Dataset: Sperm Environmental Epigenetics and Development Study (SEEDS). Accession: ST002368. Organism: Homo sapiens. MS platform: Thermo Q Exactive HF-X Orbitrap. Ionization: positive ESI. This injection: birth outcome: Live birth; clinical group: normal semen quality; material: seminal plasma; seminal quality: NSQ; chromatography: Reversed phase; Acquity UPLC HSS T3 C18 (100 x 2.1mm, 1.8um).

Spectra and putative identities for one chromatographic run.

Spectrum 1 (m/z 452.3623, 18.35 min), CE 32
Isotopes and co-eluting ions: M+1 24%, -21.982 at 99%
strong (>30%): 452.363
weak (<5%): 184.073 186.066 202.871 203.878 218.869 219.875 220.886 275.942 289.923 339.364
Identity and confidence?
Unknown.

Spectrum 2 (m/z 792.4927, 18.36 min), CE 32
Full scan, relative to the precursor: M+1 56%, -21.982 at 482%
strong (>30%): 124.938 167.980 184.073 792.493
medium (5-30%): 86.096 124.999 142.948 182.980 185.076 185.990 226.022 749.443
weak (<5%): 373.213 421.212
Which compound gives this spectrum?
Unknown.

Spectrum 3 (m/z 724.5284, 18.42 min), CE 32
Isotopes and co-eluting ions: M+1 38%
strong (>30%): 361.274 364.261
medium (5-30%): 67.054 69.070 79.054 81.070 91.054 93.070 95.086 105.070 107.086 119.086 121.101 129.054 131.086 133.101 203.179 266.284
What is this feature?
The ion is C41H75NO7P+. Likely class: Glycerophospholipids.
Peak formulas, by exact mass: 364.261 C18H39NO4P+; 361.274 C23H37O3+; 266.284 C18H36N+; 203.179 C15H23+; 133.101 C10H13+; 131.086 C10H11+; 129.054 C6H9O3+; 121.101 C9H13+; 119.086 C9H11+; 107.086 C8H11+; 105.070 C8H9+; 95.086 C7H11+; 93.070 C7H9+; 91.054 C7H7+; 81.070 C6H9+; 79.054 C6H7+; 69.070 C5H9+; 67.054 C5H7+

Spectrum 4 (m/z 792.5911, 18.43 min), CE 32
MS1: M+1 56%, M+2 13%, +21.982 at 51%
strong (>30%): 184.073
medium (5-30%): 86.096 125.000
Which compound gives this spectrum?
[M+H]+ of PC O-38:6, C46H82NO7P (rule-based lipid annotation).
Peak formulas, by exact mass: 184.073 C5H15NO4P+; 125.000 C2H6O4P+; 86.096 C5H12N+

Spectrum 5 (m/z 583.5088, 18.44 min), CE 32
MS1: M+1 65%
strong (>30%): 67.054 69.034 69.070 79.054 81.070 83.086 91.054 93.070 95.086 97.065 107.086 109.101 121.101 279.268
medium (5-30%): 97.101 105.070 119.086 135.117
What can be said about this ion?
Ion formula probably C39H67O3+. This ion alone may not settle the call.
Peak formulas, by exact mass: 279.268 C19H35O+; 135.117 C10H15+; 121.101 C9H13+; 119.086 C9H11+; 109.101 C8H13+; 107.086 C8H11+; 105.070 C8H9+; 97.101 C7H13+; 97.065 C6H9O+; 95.086 C7H11+; 93.070 C7H9+; 91.054 C7H7+; 83.086 C6H11+; 81.070 C6H9+; 79.054 C6H7+; 69.070 C5H9+; 69.034 C4H5O+; 67.054 C5H7+

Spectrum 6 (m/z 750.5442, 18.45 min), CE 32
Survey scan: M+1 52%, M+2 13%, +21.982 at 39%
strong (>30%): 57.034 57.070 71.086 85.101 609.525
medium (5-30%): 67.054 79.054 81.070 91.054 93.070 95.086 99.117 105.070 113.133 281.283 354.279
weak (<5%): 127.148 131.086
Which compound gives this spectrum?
The ion is C43H77NO7P+. Likely class: Glycerophospholipids.
Peak formulas, by exact mass: 609.525 C41H69O3+; 354.279 C24H36NO+; 131.086 C10H11+; 127.148 C9H19+; 113.133 C8H17+; 105.070 C8H9+; 99.117 C7H15+; 95.086 C7H11+; 93.070 C7H9+; 91.054 C7H7+; 85.101 C6H13+; 81.070 C6H9+; 79.054 C6H7+; 71.086 C5H11+; 67.054 C5H7+; 57.070 C4H9+; 57.034 C3H5O+

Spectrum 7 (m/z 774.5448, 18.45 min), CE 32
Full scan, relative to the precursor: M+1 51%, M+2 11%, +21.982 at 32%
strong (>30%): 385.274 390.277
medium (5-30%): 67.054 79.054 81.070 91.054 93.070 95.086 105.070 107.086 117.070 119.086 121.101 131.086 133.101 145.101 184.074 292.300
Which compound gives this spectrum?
[M+H]+ of C45H76NO7P. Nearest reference: PE O-40:8; the fit is partial. Compound class: ether phosphatidylethanolamine.
Peak formulas, by exact mass: 390.277 C20H41NO4P+; 385.274 C25H37O3+; 292.300 C20H38N+; 184.074 C5H15NO4P+; 145.101 C11H13+; 133.101 C10H13+; 131.086 C10H11+; 121.101 C9H13+; 119.086 C9H11+; 117.070 C9H9+; 107.086 C8H11+; 105.070 C8H9+; 95.086 C7H11+; 93.070 C7H9+; 91.054 C7H7+

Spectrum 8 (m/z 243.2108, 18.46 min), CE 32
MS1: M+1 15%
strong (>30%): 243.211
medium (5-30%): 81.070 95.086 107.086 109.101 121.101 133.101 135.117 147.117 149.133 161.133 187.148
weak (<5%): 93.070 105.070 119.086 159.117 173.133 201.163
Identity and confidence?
The ion is C18H27+.
Peak formulas, by exact mass: 243.211 precursor; 201.163 C15H21+ (loss of C3H6); 187.148 C14H19+ (loss of C4H8); 173.133 C13H17+ (loss of C5H10); 161.133 C12H17+ (loss of C6H10); 159.117 C12H15+ (loss of C6H12); 149.133 C11H17+ (loss of C7H10); 147.117 C11H15+ (loss of C7H12); 135.117 C10H15+; 133.101 C10H13+; 121.101 C9H13+; 119.086 C9H11+; 109.101 C8H13+; 107.086 C8H11+; 105.070 C8H9+; 95.086 C7H11+; 93.070 C7H9+; 81.070 C6H9+

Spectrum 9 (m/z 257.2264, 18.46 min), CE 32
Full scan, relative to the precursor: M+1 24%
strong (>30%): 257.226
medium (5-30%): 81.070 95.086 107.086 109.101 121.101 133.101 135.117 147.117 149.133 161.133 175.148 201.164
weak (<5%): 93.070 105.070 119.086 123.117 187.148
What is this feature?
The ion is C19H29+. Likely class: Steroids and steroid derivatives.
Structure candidates, most likely first: Androstane-3,17-diol, CC12CCC3C(CCC4CC(O)CCC43C)C1CCC2O as [M+H-2H2O]+, p=10%; CC12CCCC1C1CC=C3CC(O)CCC3(C)C1CC2 as [M+H-H2O]+, p=9%; CC12CCCC=C1CCC1C2CCC2(C)C(O)CCC12 as [M+H-H2O]+, p=9%; none of these, p=72%
Peak formulas, by exact mass: 257.226 precursor; 201.164 C15H21+ (loss of C4H8); 187.148 C14H19+ (loss of C5H10); 175.148 C13H19+ (loss of C6H10); 161.133 C12H17+ (loss of C7H12); 149.133 C11H17+; 147.117 C11H15+; 135.117 C10H15+; 133.101 C10H13+; 123.117 C9H15+; 121.101 C9H13+; 119.086 C9H11+; 109.101 C8H13+; 107.086 C8H11+; 105.070 C8H9+; 95.086 C7H11+; 93.070 C7H9+; 81.070 C6H9+

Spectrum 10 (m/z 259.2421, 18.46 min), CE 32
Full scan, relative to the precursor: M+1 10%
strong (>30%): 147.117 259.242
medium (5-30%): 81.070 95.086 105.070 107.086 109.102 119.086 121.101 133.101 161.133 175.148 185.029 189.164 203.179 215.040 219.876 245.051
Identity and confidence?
The ion is C19H31+.
Peak formulas, by exact mass: 259.242 precursor; 203.179 C15H23+ (loss of C4H8); 189.164 C14H21+ (loss of C5H10); 175.148 C13H19+ (loss of C6H12); 161.133 C12H17+ (loss of C7H14); 147.117 C11H15+; 133.101 C10H13+; 121.101 C9H13+; 119.086 C9H11+; 109.102 C8H13+; 107.086 C8H11+; 105.070 C8H9+; 95.086 C7H11+; 81.070 C6H9+

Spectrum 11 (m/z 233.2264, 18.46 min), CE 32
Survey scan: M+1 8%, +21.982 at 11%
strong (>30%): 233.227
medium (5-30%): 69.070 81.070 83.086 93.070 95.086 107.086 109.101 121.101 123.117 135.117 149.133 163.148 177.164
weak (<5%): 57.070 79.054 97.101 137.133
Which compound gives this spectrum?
The ion is C17H29+.
Peak formulas, by exact mass: 233.227 precursor; 177.164 C13H21+ (loss of C4H8); 163.148 C12H19+ (loss of C5H10); 149.133 C11H17+ (loss of C6H12); 137.133 C10H17+ (loss of C7H12); 135.117 C10H15+ (loss of C7H14); 123.117 C9H15+; 121.101 C9H13+; 109.101 C8H13+; 107.086 C8H11+; 97.101 C7H13+; 95.086 C7H11+; 93.070 C7H9+; 83.086 C6H11+; 81.070 C6H9+; 79.054 C6H7+; 69.070 C5H9+; 57.070 C4H9+

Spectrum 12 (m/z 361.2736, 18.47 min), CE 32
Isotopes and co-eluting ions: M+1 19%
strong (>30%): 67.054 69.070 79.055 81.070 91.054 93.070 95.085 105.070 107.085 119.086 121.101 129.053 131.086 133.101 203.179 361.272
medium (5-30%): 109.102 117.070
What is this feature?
The ion is C23H37O3+. May be an in-source fragment.
Peak formulas, by exact mass: 361.272 precursor; 203.179 C15H23+; 133.101 C10H13+; 131.086 C10H11+; 121.101 C9H13+; 119.086 C9H11+; 117.070 C9H9+; 109.102 C8H13+; 107.085 C8H11+; 105.070 C8H9+; 95.085 C7H11+; 93.070 C7H9+; 91.054 C7H7+; 81.070 C6H9+; 79.055 C6H7+; 69.070 C5H9+; 67.054 C5H7+

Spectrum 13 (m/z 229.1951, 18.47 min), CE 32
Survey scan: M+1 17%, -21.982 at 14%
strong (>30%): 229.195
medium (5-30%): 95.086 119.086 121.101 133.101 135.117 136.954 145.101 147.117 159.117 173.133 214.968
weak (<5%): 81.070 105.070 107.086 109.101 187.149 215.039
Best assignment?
The ion is C17H25+.
Peak formulas, by exact mass: 229.195 precursor; 187.149 C14H19+ (loss of C3H6); 173.133 C13H17+ (loss of C4H8); 159.117 C12H15+ (loss of C5H10); 147.117 C11H15+ (loss of C6H10); 145.101 C11H13+ (loss of C6H12); 135.117 C10H15+ (loss of C7H10); 133.101 C10H13+ (loss of C7H12); 121.101 C9H13+; 119.086 C9H11+; 109.101 C8H13+; 107.086 C8H11+; 105.070 C8H9+; 95.086 C7H11+; 81.070 C6H9+

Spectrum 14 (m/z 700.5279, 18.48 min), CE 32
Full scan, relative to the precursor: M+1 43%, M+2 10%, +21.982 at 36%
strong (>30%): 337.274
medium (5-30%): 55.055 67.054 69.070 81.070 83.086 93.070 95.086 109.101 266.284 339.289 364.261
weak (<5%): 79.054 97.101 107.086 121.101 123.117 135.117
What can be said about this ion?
The ion is C39H75NO7P+. Likely class: Glycerophospholipids.
Peak formulas, by exact mass: 364.261 C18H39NO4P+; 339.289 C21H39O3+; 337.274 C21H37O3+; 266.284 C18H36N+; 121.101 C9H13+; 109.101 C8H13+; 97.101 C7H13+; 95.086 C7H11+; 93.070 C7H9+; 83.086 C6H11+; 81.070 C6H9+; 79.054 C6H7+; 69.070 C5H9+; 67.054 C5H7+; 55.055 C4H7+

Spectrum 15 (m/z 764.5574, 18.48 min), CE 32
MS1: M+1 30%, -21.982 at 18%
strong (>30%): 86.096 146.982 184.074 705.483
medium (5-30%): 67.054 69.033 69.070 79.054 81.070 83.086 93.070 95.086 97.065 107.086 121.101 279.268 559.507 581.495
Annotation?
Ion C42H80NNaO7P+, likely [M+Na]+ of C42H80NO7P; structure open. Likely class: Glycerophospholipids.
Peak formulas, by exact mass: 705.483 C39H71NaO7P+ (loss of C3H9N); 581.495 C39H65O3+; 279.268 C19H35O+; 146.982 C2H5NaO4P+; 121.101 C9H13+; 107.086 C8H11+; 97.065 C6H9O+; 95.086 C7H11+; 93.070 C7H9+; 86.096 C5H12N+; 83.086 C6H11+; 81.070 C6H9+; 79.054 C6H7+; 69.070 C5H9+; 69.033 C4H5O+; 67.054 C5H7+

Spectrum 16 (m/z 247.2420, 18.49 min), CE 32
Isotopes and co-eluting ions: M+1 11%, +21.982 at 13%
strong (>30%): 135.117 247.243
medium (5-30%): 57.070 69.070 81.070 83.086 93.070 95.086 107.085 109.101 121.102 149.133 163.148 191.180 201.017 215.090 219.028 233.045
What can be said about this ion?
The ion is C18H31+.
Peak formulas, by exact mass: 247.243 precursor; 191.180 C14H23+ (loss of C4H8); 163.148 C12H19+ (loss of C6H12); 149.133 C11H17+ (loss of C7H14); 135.117 C10H15+; 121.102 C9H13+; 109.101 C8H13+; 107.085 C8H11+; 95.086 C7H11+; 93.070 C7H9+; 83.086 C6H11+; 81.070 C6H9+; 69.070 C5H9+; 57.070 C4H9+

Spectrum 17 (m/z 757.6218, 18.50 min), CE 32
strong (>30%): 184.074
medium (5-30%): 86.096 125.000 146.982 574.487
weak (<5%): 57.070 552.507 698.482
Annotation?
Lipid SM 38:2;O2 (C43H85N2O6P, [M+H]+); chains and positions are not fixed.
Peak formulas, by exact mass: 184.074 C5H15NO4P+; 125.000 C2H6O4P+; 86.096 C5H12N+

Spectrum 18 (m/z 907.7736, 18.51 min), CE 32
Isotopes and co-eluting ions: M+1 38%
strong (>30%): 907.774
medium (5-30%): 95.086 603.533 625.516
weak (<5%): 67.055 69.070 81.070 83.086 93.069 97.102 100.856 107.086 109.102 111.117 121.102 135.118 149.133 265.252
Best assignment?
[M+Na]+ of C57H104O6. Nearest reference: TG 54:3; the fit is partial. Belongs to triacylglycerol.
Peak formulas, by exact mass: 907.774 precursor; 625.516 C39H70NaO4+; 265.252 C18H33O+; 149.133 C11H17+; 135.118 C10H15+; 121.102 C9H13+; 111.117 C8H15+; 109.102 C8H13+; 107.086 C8H11+; 97.102 C7H13+; 95.086 C7H11+; 93.069 C7H9+; 83.086 C6H11+; 81.070 C6H9+; 69.070 C5H9+

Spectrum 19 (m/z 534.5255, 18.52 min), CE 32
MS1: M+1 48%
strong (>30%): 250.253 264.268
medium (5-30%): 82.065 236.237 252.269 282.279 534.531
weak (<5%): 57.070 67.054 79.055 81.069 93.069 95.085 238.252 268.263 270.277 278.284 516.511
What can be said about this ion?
Cer 35:1;O2, C35H69NO3, [M+H-H2O]+; ceramide by its class-specific fragments. Only the total of carbons and double bonds is known.
Peak formulas, by exact mass: 534.531 precursor; 282.279 C18H36NO+; 268.263 C17H34NO+; 264.268 C18H34N+; 252.269 C17H34N+; 250.253 C17H32N+; 236.237 C16H30N+; 82.065 C5H8N+

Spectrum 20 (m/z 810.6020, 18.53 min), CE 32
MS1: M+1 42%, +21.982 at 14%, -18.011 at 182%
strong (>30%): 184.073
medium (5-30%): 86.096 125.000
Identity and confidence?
[M+H]+ of PC 38:4, C46H84NO8P (rule-based lipid annotation).
Peak formulas, by exact mass: 184.073 C5H15NO4P+; 125.000 C2H6O4P+; 86.096 C5H12N+

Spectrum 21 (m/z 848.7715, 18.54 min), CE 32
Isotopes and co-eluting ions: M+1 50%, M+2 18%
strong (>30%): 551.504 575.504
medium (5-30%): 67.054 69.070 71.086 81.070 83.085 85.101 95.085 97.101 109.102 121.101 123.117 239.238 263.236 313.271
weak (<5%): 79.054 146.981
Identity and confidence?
[M+NH4]+ of TG 50:2, C53H98O6 (rule-based lipid annotation).
Peak formulas, by exact mass: 575.504 C37H67O4+; 551.504 C35H67O4+; 239.238 C16H31O+; 123.117 C9H15+; 121.101 C9H13+; 109.102 C8H13+; 97.101 C7H13+; 95.085 C7H11+; 85.101 C6H13+; 83.085 C6H11+; 81.070 C6H9+; 79.054 C6H7+; 71.086 C5H11+; 69.070 C5H9+; 67.054 C5H7+

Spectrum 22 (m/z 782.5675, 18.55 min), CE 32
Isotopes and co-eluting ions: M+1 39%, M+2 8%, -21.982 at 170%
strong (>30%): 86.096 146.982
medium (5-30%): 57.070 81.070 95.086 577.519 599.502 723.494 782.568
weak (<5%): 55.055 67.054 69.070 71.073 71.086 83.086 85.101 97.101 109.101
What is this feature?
The ion is C42H82NNaO8P+. Likely class: Glycerophospholipids.
Peak formulas, by exact mass: 782.568 precursor; 723.494 C39H73NaO8P+ (loss of C3H9N); 577.519 C37H69O4+; 146.982 C2H5NaO4P+; 109.101 C8H13+; 95.086 C7H11+; 86.096 C5H12N+; 83.086 C6H11+; 81.070 C6H9+; 69.070 C5H9+; 57.070 C4H9+

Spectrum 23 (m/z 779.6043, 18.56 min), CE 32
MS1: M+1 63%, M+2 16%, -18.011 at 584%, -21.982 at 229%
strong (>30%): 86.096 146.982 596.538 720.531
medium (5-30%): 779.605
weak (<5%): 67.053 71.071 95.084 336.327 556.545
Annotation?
Ion C43H85N2NaO6P+, likely [M+Na]+ of C43H85N2O6P; structure open. Likely class: Sphingolipids.
Peak formulas, by exact mass: 779.605 precursor; 720.531 C40H76NNaO6P+ (loss of C3H9N); 596.538 C38H71NNaO2+; 146.982 C2H5NaO4P+; 86.096 C5H12N+

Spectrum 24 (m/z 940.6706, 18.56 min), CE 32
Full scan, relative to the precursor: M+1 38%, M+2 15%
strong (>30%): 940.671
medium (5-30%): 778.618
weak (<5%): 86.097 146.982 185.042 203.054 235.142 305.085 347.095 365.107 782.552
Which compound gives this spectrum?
Lipid Hex2Cer 38:1;O2 (C50H95NO13, [M+Na]+); chains and positions are not fixed.
Peak formulas, by exact mass: 940.671 precursor; 778.618 C44H85NNaO8+; 365.107 C12H22NaO11+; 347.095 C12H20NaO10+; 305.085 C10H18NaO9+; 185.042 C6H10NaO5+; 86.097 C5H12N+

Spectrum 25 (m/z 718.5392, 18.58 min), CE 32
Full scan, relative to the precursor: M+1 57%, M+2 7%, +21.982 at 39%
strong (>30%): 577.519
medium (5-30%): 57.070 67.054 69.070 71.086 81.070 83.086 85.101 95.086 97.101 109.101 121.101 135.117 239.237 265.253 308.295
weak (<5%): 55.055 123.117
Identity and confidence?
phosphatidylethanolamine; PE 34:1; C39H76NO8P; [M+H]+. Only the total of carbons and double bonds is known.
Peak formulas, by exact mass: 577.519 C37H69O4+; 308.295 C20H38NO+; 265.253 C18H33O+; 239.237 C16H31O+; 135.117 C10H15+; 123.117 C9H15+; 121.101 C9H13+; 109.101 C8H13+; 97.101 C7H13+; 95.086 C7H11+; 85.101 C6H13+; 83.086 C6H11+; 81.070 C6H9+; 71.086 C5H11+; 69.070 C5H9+; 67.054 C5H7+; 57.070 C4H9+; 55.055 C4H7+

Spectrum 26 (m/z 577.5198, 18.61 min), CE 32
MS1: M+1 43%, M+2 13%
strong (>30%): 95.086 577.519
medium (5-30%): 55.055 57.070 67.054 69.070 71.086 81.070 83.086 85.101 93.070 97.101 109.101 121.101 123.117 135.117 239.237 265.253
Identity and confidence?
The ion is C37H69O4+. Likely class: Glycerolipids.
Peak formulas, by exact mass: 577.519 precursor; 265.253 C18H33O+; 239.237 C16H31O+; 135.117 C10H15+; 123.117 C9H15+; 121.101 C9H13+; 109.101 C8H13+; 97.101 C7H13+; 95.086 C7H11+; 93.070 C7H9+; 85.101 C6H13+; 83.086 C6H11+; 81.070 C6H9+; 71.086 C5H11+; 69.070 C5H9+; 67.054 C5H7+; 57.070 C4H9+; 55.055 C4H7+

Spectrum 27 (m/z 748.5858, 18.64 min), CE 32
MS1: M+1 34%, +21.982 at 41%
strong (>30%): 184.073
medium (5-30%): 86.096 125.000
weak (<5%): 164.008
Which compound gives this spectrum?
[M+H]+ of PC 33:0, C41H82NO8P (rule-based lipid annotation).
Peak formulas, by exact mass: 184.073 C5H15NO4P+; 125.000 C2H6O4P+; 86.096 C5H12N+

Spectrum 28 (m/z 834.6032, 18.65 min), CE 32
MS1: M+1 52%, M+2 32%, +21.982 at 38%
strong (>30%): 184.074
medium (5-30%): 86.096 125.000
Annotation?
phosphatidylcholine; PC 40:6; C48H84NO8P; [M+H]+.
Peak formulas, by exact mass: 184.074 C5H15NO4P+; 125.000 C2H6O4P+; 86.096 C5H12N+

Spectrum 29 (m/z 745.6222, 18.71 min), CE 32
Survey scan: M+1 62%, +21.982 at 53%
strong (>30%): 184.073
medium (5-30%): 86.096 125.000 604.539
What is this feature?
Fragments are those of a sphingomyelin. Mass fits SM 37:1;O2, C42H85N2O6P, as [M+H]+.
Peak formulas, by exact mass: 184.073 C5H15NO4P+; 125.000 C2H6O4P+; 86.096 C5H12N+
